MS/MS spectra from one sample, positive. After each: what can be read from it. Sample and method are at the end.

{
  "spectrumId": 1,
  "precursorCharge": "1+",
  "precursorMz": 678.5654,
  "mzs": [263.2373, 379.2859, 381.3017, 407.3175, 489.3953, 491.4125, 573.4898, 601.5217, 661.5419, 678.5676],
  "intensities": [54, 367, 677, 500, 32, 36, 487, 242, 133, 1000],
  "ann": ["C18H31O+", "C23H39O4+", "C23H41O4+", "C25H43O4+", "C31H53O4+", "C31H55O4+", "C37H65O4+", "C39H69O4+", "C41H73O6+", "C41H76NO6+ (precursor)"]
}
Lipid: TG 38:3 (C41H72O6, [M+NH4]+). RT = 482 s

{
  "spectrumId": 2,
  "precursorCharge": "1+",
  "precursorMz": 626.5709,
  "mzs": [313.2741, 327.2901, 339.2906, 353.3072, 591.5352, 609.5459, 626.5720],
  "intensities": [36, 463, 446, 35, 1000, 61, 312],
  "ann": ["", "C20H39O3+", "C21H39O3+", "", "C38H71O4+", "C38H73O5+", "C38H76NO5+ (precursor)"]
}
Fragments are those of a diacylglycerol. Mass fits DG 17:0_18:1, C38H72O5, as [M+NH4]+. RT = 484 s

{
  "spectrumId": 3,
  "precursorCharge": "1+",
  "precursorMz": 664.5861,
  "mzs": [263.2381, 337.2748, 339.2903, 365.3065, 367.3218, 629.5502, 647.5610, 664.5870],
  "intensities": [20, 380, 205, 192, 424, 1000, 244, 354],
  "ann": ["", "C21H37O3+", "C21H39O3+", "C23H41O3+", "C23H43O3+", "C41H73O4+", "C41H75O5+", "C41H78NO5+ (precursor)"]
}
Level 3: DG 38:3 | C41H74O5 | [M+NH4]+. RT = 484 s

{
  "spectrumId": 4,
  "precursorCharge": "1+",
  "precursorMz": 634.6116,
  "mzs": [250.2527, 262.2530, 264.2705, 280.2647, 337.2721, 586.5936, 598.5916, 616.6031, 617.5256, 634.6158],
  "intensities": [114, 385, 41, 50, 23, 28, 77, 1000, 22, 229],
  "ann": ["C17H32N+", "C18H32N+", "C18H34N+", "C18H34NO+", "", "", "C41H76NO+", "C41H78NO2+", "", "C41H80NO3+ (precursor)"]
}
Likely formula C41H79NO3 ([M+H]+, ion C41H80NO3+). RT = 492 s

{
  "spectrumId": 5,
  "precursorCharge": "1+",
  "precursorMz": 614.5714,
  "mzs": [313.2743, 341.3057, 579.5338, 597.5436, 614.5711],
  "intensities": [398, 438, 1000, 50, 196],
  "ann": ["C19H37O3+", "C21H41O3+", "C37H71O4+", "C37H73O5+", "C37H76NO5+ (precursor)"]
}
DG 16:0_18:0, C37H72O5, [M+NH4]+; diacylglycerol by its class-specific fragments. RT = 498 s

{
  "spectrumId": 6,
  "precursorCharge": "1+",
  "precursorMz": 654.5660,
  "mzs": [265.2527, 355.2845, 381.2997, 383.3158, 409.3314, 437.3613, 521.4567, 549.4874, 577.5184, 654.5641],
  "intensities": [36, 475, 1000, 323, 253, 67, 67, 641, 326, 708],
  "ann": ["", "C21H39O4+", "C23H41O4+", "C23H43O4+", "C25H45O4+", "C27H49O4+", "C33H61O4+", "C35H65O4+", "C37H69O4+", "C39H76NO6+ (precursor)"]
}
Level 3: TG 36:1 | C39H72O6 | [M+NH4]+. Sum composition; the individual chains are not resolved. RT = 498 s

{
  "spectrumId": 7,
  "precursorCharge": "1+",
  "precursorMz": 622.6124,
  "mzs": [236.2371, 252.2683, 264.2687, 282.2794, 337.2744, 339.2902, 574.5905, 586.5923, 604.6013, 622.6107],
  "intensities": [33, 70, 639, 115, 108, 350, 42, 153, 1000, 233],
  "ann": ["", "C17H34N+", "C18H34N+", "C18H36NO+", "C21H37O3+", "C21H39O3+", "C39H76NO+", "C40H76NO+", "C40H78NO2+", "C40H80NO3+ (precursor)"]
}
Head-group and chain ions give ceramide: Cer 18:1;O2/22:0, C40H79NO3, [M+H]+. RT = 502 s

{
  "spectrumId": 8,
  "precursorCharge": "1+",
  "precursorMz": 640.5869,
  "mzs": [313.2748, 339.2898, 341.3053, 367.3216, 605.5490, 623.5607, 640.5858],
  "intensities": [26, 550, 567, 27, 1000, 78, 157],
  "ann": ["", "C21H39O3+", "C21H41O3+", "", "C39H73O4+", "C39H75O5+", "C39H78NO5+ (precursor)"]
}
Level 3: DG 18:0_18:1 | C39H74O5 | [M+NH4]+. RT = 502 s

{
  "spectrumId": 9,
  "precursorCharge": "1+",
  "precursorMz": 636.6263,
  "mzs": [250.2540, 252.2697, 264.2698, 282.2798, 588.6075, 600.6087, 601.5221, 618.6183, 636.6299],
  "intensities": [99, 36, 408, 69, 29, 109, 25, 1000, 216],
  "ann": ["C17H32N+", "", "C18H34N+", "C18H36NO+", "", "C41H78NO+", "", "C41H80NO2+", "C41H82NO3+ (precursor)"]
}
Lipid: Cer 18:1;O2/23:0 (C41H81NO3, [M+H]+). RT = 517 s

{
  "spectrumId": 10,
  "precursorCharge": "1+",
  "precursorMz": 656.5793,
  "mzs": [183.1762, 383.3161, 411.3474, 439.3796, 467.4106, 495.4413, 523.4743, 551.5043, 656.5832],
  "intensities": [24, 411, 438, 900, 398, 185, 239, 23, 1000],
  "ann": ["", "C23H43O4+", "C25H47O4+", "C27H51O4+", "C29H55O4+", "C31H59O4+", "C33H63O4+", "", "C39H78NO6+ (precursor)"]
}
triacylglycerol; TG 36:0; C39H74O6; [M+NH4]+. RT = 518 s

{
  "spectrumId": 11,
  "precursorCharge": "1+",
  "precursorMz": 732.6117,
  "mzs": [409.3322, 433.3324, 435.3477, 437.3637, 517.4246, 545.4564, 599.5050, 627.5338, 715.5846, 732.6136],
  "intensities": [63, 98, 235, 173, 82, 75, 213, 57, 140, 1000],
  "ann": ["C25H45O4+", "C27H45O4+", "C27H47O4+", "C27H49O4+", "C33H57O4+", "C35H61O4+", "C39H67O4+", "C41H71O4+", "C45H79O6+", "C45H82NO6+ (precursor)"]
}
[M+NH4]+ of TG 42:4, C45H78O6 (rule-based lipid annotation). RT = 518 s

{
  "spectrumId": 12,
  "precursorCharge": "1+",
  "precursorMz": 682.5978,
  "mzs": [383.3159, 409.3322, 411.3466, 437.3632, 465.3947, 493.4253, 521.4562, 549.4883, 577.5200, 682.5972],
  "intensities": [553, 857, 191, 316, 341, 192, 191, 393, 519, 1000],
  "ann": ["C23H43O4+", "C25H45O4+", "C25H47O4+", "C27H49O4+", "C29H53O4+", "C31H57O4+", "C33H61O4+", "C35H65O4+", "C37H69O4+", "C41H80NO6+ (precursor)"]
}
Lipid: TG 38:1 (C41H76O6, [M+NH4]+). RT = 523 s

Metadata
Sample origin: Homo sapiens
Method: positive ion mode
Material: white adipose tissue
Dose: 1 uM
Time: 7 days
Project: Metabolomics Workbench ST000675 - GNPS - Effects of rosiglitazone treatment on lipid composition
Repository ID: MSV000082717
